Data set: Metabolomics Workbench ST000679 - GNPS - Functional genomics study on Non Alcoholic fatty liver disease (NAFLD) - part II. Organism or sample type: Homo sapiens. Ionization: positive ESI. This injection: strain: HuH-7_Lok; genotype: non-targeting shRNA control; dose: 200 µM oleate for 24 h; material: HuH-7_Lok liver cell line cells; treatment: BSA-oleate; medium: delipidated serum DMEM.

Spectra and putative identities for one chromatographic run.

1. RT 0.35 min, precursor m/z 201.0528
57.0358 : 13
80.9750 : 118
98.9845 : 999 "H4O4P+"
99.9751 : 12
127.0148 : 673 "C2H8O4P+ (loss of C3H6O2)"
183.0513 : 14
201.0529 : 514 "precursor"
Call: Ion C5H14O6P+, likely [M+H]+ of C5H13O6P; structure open. Confidence 0.99.
Candidates for C5H13O6P [M+H]+, with the chance of each: 2,3-dihydroxypropyl ethyl hydrogen phosphate, CCOP(=O)(O)OCC(O)CO (0.39); 1,3-dihydroxypropan-2-yl ethyl hydrogen phosphate, CCOP(=O)(O)OC(CO)CO (0.19); none of these (0.42)

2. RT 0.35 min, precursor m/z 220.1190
57.0720 : 13
67.0561 : 19
70.0304 : 27
72.0452 : 62 "C3H6NO+"
85.0652 : 25 "C5H9O+"
90.0553 : 191 "C3H8NO2+"
95.0495 : 19 "C6H7O+"
98.0232 : 54 "C4H4NO2+"
103.0755 : 19 "C5H11O2+"
113.0594 : 14 "C6H9O2+"
116.0338 : 37 "C4H6NO3+"
124.0758 : 92 "C7H10NO+ (loss of C2H8O4)"
142.0864 : 52 "C7H12NO2+ (loss of C2H6O3)"
166.0857 : 18
174.1132 : 24 "C8H16NO3+ (loss of CH2O2)"
184.0963 : 190 "C9H14NO3+ (loss of 2 H2O)"
202.1069 : 320 "C9H16NO4+ (loss of H2O)"
220.1181 : 999 "precursor"
Call: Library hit: pantothenic acid; C9H17NO5; [M+H]+; CC(C)(CO)C(O)C(=O)NCCC(=O)O. Regioisomers cannot be ruled out by MS2. Belongs to Organic oxygen compounds / Organooxygen compounds.

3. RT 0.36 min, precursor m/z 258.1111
60.0830 : 39
71.0744 : 18
86.0972 : 95 "C5H12N+"
98.9849 : 35 "H4O4P+"
104.1074 : 493 "C5H14NO+ choline"
124.9996 : 252 "C2H6O4P+"
166.0622 : 70 "C5H13NO3P+ (loss of C3H8O3)"
176.0061 : 9
184.0724 : 138 "C5H15NO4P+ phosphocholine head group"
199.0361 : 6 "C5H12O6P+ (loss of C3H9N)"
217.0681 : 17
240.0984 : 8 "C8H19NO5P+ (loss of H2O)"
258.1092 : 999 "precursor"
Call: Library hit: Glycero-3-phosphocholine; C8H20NO6P; [M+H]+; C[N+](C)(C)CCOP(=O)([O-])OCC(O)CO. Belongs to Lipids and lipid-like molecules > Glycerophospholipids.

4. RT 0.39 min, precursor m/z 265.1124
81.0447 : 69 "C4H5N2+"
112.8954 : 62
113.0289 : 17
114.8930 : 124
116.8903 : 22
122.0715 : 999 "C6H8N3+"
126.0384 : 18
136.9398 : 15
144.0469 : 425
149.0226 : 25
166.9505 : 506
207.0143 : 34
265.1118 : 511 "precursor"
Call: The ion is C12H17N4OS+. Class: Diazines. Confidence 1.00.

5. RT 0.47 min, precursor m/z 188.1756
58.0678 : 17
72.0455 : 55 "C3H6NO+"
72.0825 : 352
84.0815 : 15 "C5H10N+"
100.0761 : 319 "C5H10NO+ (loss of C4H12N2)"
111.0816 : 22
112.1125 : 18 "C7H14N+ (loss of C2H8N2O)"
114.0920 : 29 "C6H12NO+ (loss of C3H10N2)"
117.1022 : 52 "C5H13N2O+ (loss of C4H9N)"
125.0964 : 17
128.0712 : 11
128.1067 : 12
153.0922 : 20
156.1043 : 17
170.1646 : 7 "C9H20N3+ (loss of H2O)"
171.1015 : 36
171.1486 : 373 "C9H19N2O+ (loss of NH3)"
188.1758 : 999 "precursor"
Call: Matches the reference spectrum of N1-Acetylspermidine. Formula C9H21N3O, ion [M+H]+, structure CC(=O)NCCCNCCCCN. Regioisomers cannot be ruled out by MS2. (Organic acids and derivatives > Carboximidic acids and derivatives)

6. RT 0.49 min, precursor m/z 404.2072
69.0351 : 33
83.0492 : 12
85.0289 : 11
93.0705 : 39
105.0703 : 424 "C8H9+"
111.0444 : 19
119.0495 : 18
121.0650 : 317 "C8H9O+"
129.0548 : 51 "C6H9O3+"
147.0648 : 78 "C6H11O4+"
263.0931 : 13
267.1233 : 197 "C14H19O5+"
281.1024 : 41 "C14H17O6+"
369.1708 : 48 "C22H25O5+ (loss of H2O + NH3)"
387.1819 : 999 "C22H27O6+ (loss of NH3)"
404.2087 : 351 "precursor"
Call: Ion C22H30NO6+, likely [M+NH4]+ of C22H26O6; structure open. Confidence 0.99.
Candidates for C22H26O6 [M+NH4]+, with the chance of each: Cc1ccc(C2OC3COC(c4ccc(C)cc4)OC3C(C(O)CO)O2)cc1 (0.47); Cc1cccc(C2OC3COC(c4cccc(C)c4)OC3C(C(O)CO)O2)c1 (0.06); Cc1ccccc1C1OC2COC(c3ccccc3C)OC2C(C(O)CO)O1 (0.05); Cc1ccc(C2OCC(C3OC(c4ccc(C)cc4)OC3C(O)CO)O2)cc1 (0.04); none of these (0.38)

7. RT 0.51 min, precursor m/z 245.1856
55.0573 : 55
58.0678 : 15
72.0467 : 29
72.0823 : 370
84.0821 : 55
86.0971 : 202 "C5H12N+"
100.0767 : 148 "C5H10NO+"
109.1029 : 16
112.1122 : 185 "C7H14N+"
129.1389 : 189 "C7H17N2+"
146.1173 : 629 "C7H16NO2+ (loss of C5H9NO)"
171.1483 : 260 "C9H19N2O+ (loss of C3H6O2)"
181.1233 : 13
185.1666 : 62
213.1651 : 22
227.1744 : 13
227.2240 : 24
245.1858 : 999 "precursor"
Call: Ion C12H25N2O3+, likely [M+H]+ of C12H24N2O3; structure open. Class: Carboxylic acids and derivatives. Confidence 0.96.

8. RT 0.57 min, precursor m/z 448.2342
105.0705 : 18
119.0864 : 15
129.0538 : 21
133.0648 : 811 "C9H9O+"
134.0692 : 10
135.0803 : 15
147.0649 : 16
151.0747 : 40 "C9H11O2+"
279.1221 : 228 "C15H19O5+"
297.1338 : 999 "C15H21O6+"
298.1393 : 10
413.1982 : 27
430.1926 : 19
431.2077 : 534 "C24H31O7+ (loss of NH3)"
431.3147 : 10
448.2338 : 182 "precursor"
Call: Ion C24H34NO7+, likely [M+NH4]+ of C24H30O7; structure open. Confidence 0.97.

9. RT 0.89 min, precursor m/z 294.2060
57.0728 : 30
133.1015 : 19
137.0608 : 40 "C8H9O2+"
146.0729 : 10
161.0957 : 402 "C11H13O+"
163.0749 : 11
165.0546 : 138 "C9H9O3+"
175.1114 : 76 "C12H15O+"
179.1069 : 98 "C11H15O2+"
193.1217 : 18
203.1068 : 293
219.1371 : 17
221.1178 : 999 "C13H17O3+ (loss of C4H11N)"
277.1118 : 17
277.1810 : 242 "C17H25O3+ (loss of NH3)"
294.2068 : 466 "precursor"
Call: The ion is C17H28NO3+. Class: Benzene and substituted derivatives. Confidence 1.00.

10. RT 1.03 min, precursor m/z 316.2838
81.0714 : 25
95.0859 : 26
97.1012 : 38
109.1010 : 31
111.1178 : 31
121.1005 : 30
133.0976 : 24
135.1166 : 34
191.1819 : 41
235.2427 : 32
245.2265 : 103 "C18H29+ (loss of H9NO3)"
253.2524 : 45 "C17H33O+ (loss of CH5NO2)"
256.9649 : 24
263.2363 : 93 "C18H31O+ (loss of 2 H2O + NH3)"
280.2613 : 59
281.2480 : 999 "C18H33O2+ (loss of H2O + NH3)"
299.2583 : 422 "C18H35O3+ (loss of NH3)"
316.2855 : 135 "precursor"
Call: The ion is C18H38NO3+. Class: Fatty Acyls. Confidence 1.00.

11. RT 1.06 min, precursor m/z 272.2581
67.0547 : 20
81.0714 : 19
83.0863 : 13
87.0462 : 24
95.0891 : 15
183.1756 : 14
212.2383 : 116 "C14H30N+ (loss of C2H4O2)"
213.1849 : 16
219.2119 : 15
224.2385 : 88 "C15H30N+ (loss of CH4O2)"
236.2375 : 56 "C16H30N+ (loss of 2 H2O)"
237.1529 : 18
237.1826 : 30
237.2204 : 35
254.2467 : 999 "C16H32NO+ (loss of H2O)"
255.1570 : 42
255.2352 : 70
272.2583 : 381 "precursor"
Call: Ion C16H34NO2+, likely [M+H]+ of C16H33NO2; structure open. Confidence 0.94.

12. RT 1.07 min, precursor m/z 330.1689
65.0386 : 14
91.0546 : 643 "C7H7+"
121.0270 : 14
149.0232 : 999 "C8H5O3+"
165.1245 : 10
205.0857 : 418 "C12H13O3+"
238.2585 : 12
239.0687 : 62
241.1975 : 11
269.2691 : 14
289.1522 : 39
295.2267 : 26
295.2501 : 11
313.1445 : 911 "C19H21O4+ (loss of NH3)"
330.1681 : 78 "precursor"
Call: Benzyl butyl phthalate, CCCCOC(=O)c1ccccc1C(=O)OCc1ccccc1 or a close isomer (C19H20O4, [M+NH4]+). Class: Benzene and substituted derivatives. Confidence 0.99.
Candidates for C19H20O4 [M+NH4]+, with the chance of each: Benzyl butyl phthalate, CCCCOC(=O)c1ccccc1C(=O)OCc1ccccc1 (0.99); none of these (0.01)

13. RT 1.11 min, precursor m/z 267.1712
57.0721 : 13
80.9739 : 59 "H2O3P+"
98.9851 : 999 "H4O4P+"
155.0474 : 259 "C4H12O4P+"
211.1102 : 303 "C8H20O4P+ (loss of C4H8)"
249.1931 : 10
267.1726 : 580 "precursor"
Call: [M+H]+ of C12H27O4P: Tributyl phosphate, CCCCOP(=O)(OCCCC)OCCCC. Class: Organic phosphoric acids and derivatives. Confidence 0.92.
Candidates for C12H27O4P [M+H]+, with the chance of each: Tributyl phosphate, CCCCOP(=O)(OCCCC)OCCCC (0.92); none of these (0.08)

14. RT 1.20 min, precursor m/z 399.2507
55.0572 : 12
57.0721 : 27
83.0869 : 13
98.9839 : 11 "H4O4P+"
101.0963 : 39 "C6H13O+"
119.0854 : 6
124.9987 : 7
135.0818 : 7
136.0814 : 7
143.0102 : 20 "C2H8O5P+"
199.0720 : 287 "C6H16O5P+"
225.0899 : 10 "C8H18O5P+"
243.0985 : 14 "C8H20O6P+"
265.1333 : 6
299.1621 : 456 "C12H28O6P+"
317.1164 : 9
381.3109 : 6
399.2515 : 999 "precursor"
Call: C18H39O7P, seen as [M+H]+. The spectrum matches Tri(butoxyethyl)phosphate, O(CCCC)CCOP(=O)(OCCOCCCC)OCCOCCCC (MSI level 2). Alternative with the same formula: CCCCOC(C)OP(=O)(OC(C)OCCCC)OC(C)OCCCC. Class: Organic acids and derivatives > Organic phosphoric acids and derivatives.

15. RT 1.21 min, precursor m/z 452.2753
181.0222 : 25
197.1916 : 13
219.2127 : 11
237.2199 : 16
280.2548 : 27
280.2685 : 11
310.2677 : 11
311.2561 : 723 "C19H35O3+"
381.3141 : 21
391.2184 : 26
399.3362 : 61
417.3273 : 25
417.3467 : 11
434.2658 : 136 "C21H41NO6P+ (loss of H2O)"
435.1655 : 13
435.3068 : 13
435.3512 : 41
452.2789 : 999 "precursor"
Call: LPE 16:1, C21H42NO7P, [M+H]+; lysophosphatidylethanolamine by its class-specific fragments. The chain is known only by its carbons and double bonds.

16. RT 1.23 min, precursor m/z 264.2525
57.0728 : 79
71.0870 : 81
85.1018 : 85 "C6H13+"
89.0604 : 210
99.1184 : 13
102.9778 : 12
107.0701 : 467 "C4H11O3+"
141.1653 : 36
144.0266 : 11
162.9904 : 15
204.0790 : 10
204.1073 : 10
229.1008 : 11
247.1511 : 11
247.1730 : 21
247.2255 : 999 "C14H31O3+ (loss of NH3)"
264.2535 : 278 "precursor"
Call: Ion C14H34NO3+, likely [M+NH4]+ of C14H30O3; structure open. Confidence 0.93.
Candidates for C14H30O3 [M+NH4]+, with the chance of each: 2-(2-decoxyethoxy)ethanol, CCCCCCCCCCOCCOCCO (0.42); 2-[2-(8-methylnonoxy)ethoxy]ethanol, CC(C)CCCCCCCOCCOCCO (0.05); 2-[2-(3-methylnonoxy)ethoxy]ethanol, CCCCCCC(C)CCOCCOCCO (0.04); 2-[2-(7-methylnonoxy)ethoxy]ethanol, CCC(C)CCCCCCOCCOCCO (0.03); none of these (0.46)

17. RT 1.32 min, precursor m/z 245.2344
59.0624 : 31
72.0451 : 17 "C3H6NO+"
72.0838 : 14
83.9989 : 16
84.0806 : 85 "C5H10N+"
100.0753 : 165 "C5H10NO+"
102.0115 : 30
112.1114 : 280 "C7H14N+"
129.1394 : 210 "C7H17N2+"
144.0538 : 31
171.1493 : 372 "C9H19N2O+ (loss of C3H10N2)"
185.0621 : 21
192.1763 : 30
203.1426 : 24
227.1896 : 21
227.2208 : 62
228.1949 : 54
245.2337 : 999 "precursor"
Call: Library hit: N1-acetylspermine; C12H28N4O; [M+H]+; CC(=O)NCCCNCCCCNCCCN. Belongs to Carboxylic acids and derivatives.

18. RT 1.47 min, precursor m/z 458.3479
71.0865 : 11
85.1039 : 11
89.0610 : 24
121.0648 : 50 "C8H9O+"
133.0865 : 53
147.0793 : 13
163.1116 : 9
165.0885 : 70
177.1104 : 14
209.1167 : 42 "C12H17O3+"
227.1320 : 17
247.2053 : 36 "C17H27O+"
271.1506 : 13
291.2361 : 77
315.1807 : 402 "C16H27O6+"
441.2470 : 17
441.3222 : 758 "C25H45O6+ (loss of NH3)"
458.3471 : 999 "precursor"
Call: Ion C25H48NO6+, likely [M+NH4]+ of C25H44O6; structure open. Class: Benzene and substituted derivatives. Confidence 0.99.
Candidates for C25H44O6 [M+NH4]+, with the chance of each: CCCCCCC(C)(C)c1ccc(OCCOCCOCCOCCOCCO)cc1 (0.50); CCCCCCCCCc1ccc(OCCOCCOCCOCCOCCO)cc1 (0.06); CCC(C)CCC(CC)c1ccc(OCCOCCOCCOCCOCCO)cc1 (0.04); CCCCCC(C)(CC)c1ccc(OCCOCCOCCOCCOCCO)cc1 (0.04); none of these (0.36)

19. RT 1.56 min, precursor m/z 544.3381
86.0958 : 6
146.9807 : 65
339.2887 : 100
361.2667 : 8
485.2630 : 315 "C23H43NaO7P+ (loss of C3H9N)"
527.2578 : 6
544.3369 : 999 "precursor"
Call: Ion C26H52NNaO7P+, likely [M+Na]+ of C26H52NO7P; structure open. Class: Glycerophospholipids. Confidence 0.98.

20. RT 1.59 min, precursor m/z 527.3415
120.9691 : 7
122.0713 : 254 "C6H8N3+"
126.0350 : 19
133.0874 : 5
406.2768 : 283
510.4113 : 27
527.3426 : 999 "precursor"
Call: Ion C30H47N4O2S+, likely [M]+ of C30H47N4O2S; structure open. Class: Diazines. Confidence 0.94.
Candidates for C30H47N4O2S [M]+, with the chance of each: CCCCCC=CCC=CCCCCCCCC(=O)OCCc1sc[n+](Cc2cnc(C)nc2N)c1C (in silico) (0.13); CCCCCC=CCC=CCCCCCCCC(=O)Nc1nc(C)ncc1C[n+]1csc(CCO)c1C (in silico) (0.06); none of these (0.81)

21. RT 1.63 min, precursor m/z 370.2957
71.0872 : 45
89.0606 : 48
121.0654 : 198 "C8H9O+"
133.0836 : 50
141.0673 : 35
142.0786 : 106 "C11H10+•"
157.1003 : 268 "C12H13+"
165.0910 : 207 "C10H13O2+"
203.1025 : 36
203.1438 : 105 "C14H19O+"
227.1277 : 999 "C12H19O4+"
282.2888 : 45
329.1746 : 164
352.3191 : 41
353.2034 : 50
353.2694 : 323 "C21H37O4+ (loss of NH3)"
353.3047 : 33
370.2934 : 797 "precursor"
Call: Ion C21H40NO4+, likely [M+NH4]+ of C21H36O4; structure open. Confidence 0.99.
Candidates for C21H36O4 [M+NH4]+, with the chance of each: CCCCCCC(C)(C)c1ccc(OCCOCCOCCO)cc1 (0.38); none of these (0.62)

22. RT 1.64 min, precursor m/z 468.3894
89.0605 : 98
133.0858 : 152
177.1125 : 89
195.1214 : 20
221.1374 : 11
239.1526 : 25
282.2793 : 9
283.1765 : 748 "C12H27O7+"
451.3664 : 275 "C24H51O7+ (loss of NH3)"
468.3919 : 999 "precursor"
Call: Ion C24H54NO7+, likely [M+NH4]+ of C24H50O7; structure open. Class: Organooxygen compounds. Confidence 0.98.
Candidates for C24H50O7 [M+NH4]+, with the chance of each: Hexaethylene glycol monododecyl ether, CCCCCCCCCCCCOCCOCCOCCOCCOCCOCCO (0.45); CCCCCCCCCCC(C)OCCOCCOCCOCCOCCOCCO (in silico) (0.04); CCCCCCCC(CCCC)OCCOCCOCCOCCOCCOCCO (0.03); none of these (0.48)

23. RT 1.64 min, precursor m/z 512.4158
89.0610 : 61
133.0861 : 118 "C6H13O3+"
177.1121 : 66 "C8H17O4+"
221.1408 : 21
239.1501 : 18
283.1772 : 22 "C12H27O7+"
309.1896 : 7
327.2030 : 535 "C14H31O8+"
495.3899 : 168 "C26H55O8+ (loss of NH3)"
510.7928 : 9
512.4175 : 999 "precursor"
Call: Ion C26H58NO8+, likely [M+NH4]+ of C26H54O8; structure open. Class: Organooxygen compounds. Confidence 0.97.
Candidates for C26H54O8 [M+NH4]+, with the chance of each: Dodecylheptaglycol, CCCCCCCCCCCCOCCOCCOCCOCCOCCOCCOCCO (0.18); CCCCCCCCCCC(C)OCCOCCOCCOCCOCCOCCOCCO (in silico) (0.07); CCCCCCCC(CCCC)OCCOCCOCCOCCOCCOCCOCCO (0.06); none of these (0.69)

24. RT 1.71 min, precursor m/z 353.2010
127.0888 : 15
203.1440 : 12
292.2432 : 14
293.1773 : 999 "C20H23NO+•"
294.1807 : 42
311.1788 : 26
319.2900 : 16
335.1938 : 12
336.3346 : 14
353.1974 : 186
Call: Formula only (level 4): ion C22H26FN2O+; adduct uncertain.

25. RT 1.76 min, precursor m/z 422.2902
57.0717 : 17
69.0704 : 20
71.0873 : 47
109.1011 : 189 "C8H13+"
113.1009 : 11
113.1320 : 34
127.1116 : 999 "C8H15O+"
149.0230 : 605 "C8H5O3+"
167.0363 : 22
184.0716 : 12
229.1427 : 24
261.1451 : 17
279.1605 : 66 "C16H23O4+"
369.2930 : 15
369.3181 : 17
387.3277 : 11
405.2613 : 670 "C24H37O5+ (loss of NH3)"
422.2905 : 478 "precursor"
Call: Ion C24H40NO5+, likely [M+NH4]+ of C24H36O5; structure open. Class: Benzene and substituted derivatives. Confidence 0.86.

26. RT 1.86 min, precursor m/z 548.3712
86.0971 : 24 "C5H12N+"
104.1068 : 57 "C5H14NO+"
119.0859 : 45 "C9H11+"
124.9964 : 17
133.0670 : 11
162.9542 : 14
184.0731 : 509 "C5H15NO4P+"
461.2686 : 41 "C23H42O7P+ (loss of C5H13N)"
488.2047 : 10
489.2397 : 345
530.3687 : 54
531.2731 : 106
546.5648 : 25
548.3701 : 999 "precursor"
Call: Lipid: LPC 20:2 (C28H54NO7P, [M+H]+).

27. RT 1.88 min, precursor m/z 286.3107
109.0999 : 32
123.1188 : 26
131.0828 : 26
135.0808 : 27
197.1311 : 32
215.1811 : 34
240.2672 : 58 "C16H34N+ (loss of C2H6O)"
250.2466 : 30
251.1956 : 108
251.9598 : 43
256.2593 : 58
268.2239 : 25
268.2654 : 98
268.2999 : 892 "C18H38N+ (loss of H2O)"
269.2134 : 226
269.2329 : 31
269.2442 : 131
286.3096 : 999 "precursor"
Call: Ion C18H40NO+, likely [M+H]+ of C18H39NO; structure open. Confidence 0.92.

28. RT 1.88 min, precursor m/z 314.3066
55.0578 : 13
69.0725 : 12
79.0568 : 14
81.0708 : 11
91.0551 : 33
92.0586 : 15
93.0712 : 10
149.0219 : 31
150.0271 : 15
205.0838 : 11
266.2833 : 113 "C18H36N+ (loss of CH4O2)"
278.2872 : 52
279.2268 : 25
279.2671 : 13
296.2939 : 999 "C19H38NO+ (loss of H2O)"
297.2283 : 13
297.2496 : 18
314.3063 : 230 "precursor"
Call: Ion C19H40NO2+, likely [M+H]+ of C19H39NO2; structure open. Confidence 0.96.

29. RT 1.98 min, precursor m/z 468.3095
88.1131 : 15
89.0611 : 35
133.0901 : 27
177.1134 : 16
195.1255 : 23
283.1770 : 143
296.2991 : 54
327.2912 : 579 "C20H39O3+"
397.3187 : 16
407.2597 : 48
415.3283 : 42
433.3190 : 43
433.3286 : 32
450.2947 : 120
450.3166 : 62
451.3438 : 28
451.3660 : 89
468.3070 : 999 "precursor"
Call: Fragments are those of a lysophosphatidylethanolamine. Mass fits LPE 17:0, C22H46NO7P, as [M+H]+. Branching and the place of the chain on the backbone are not determined.
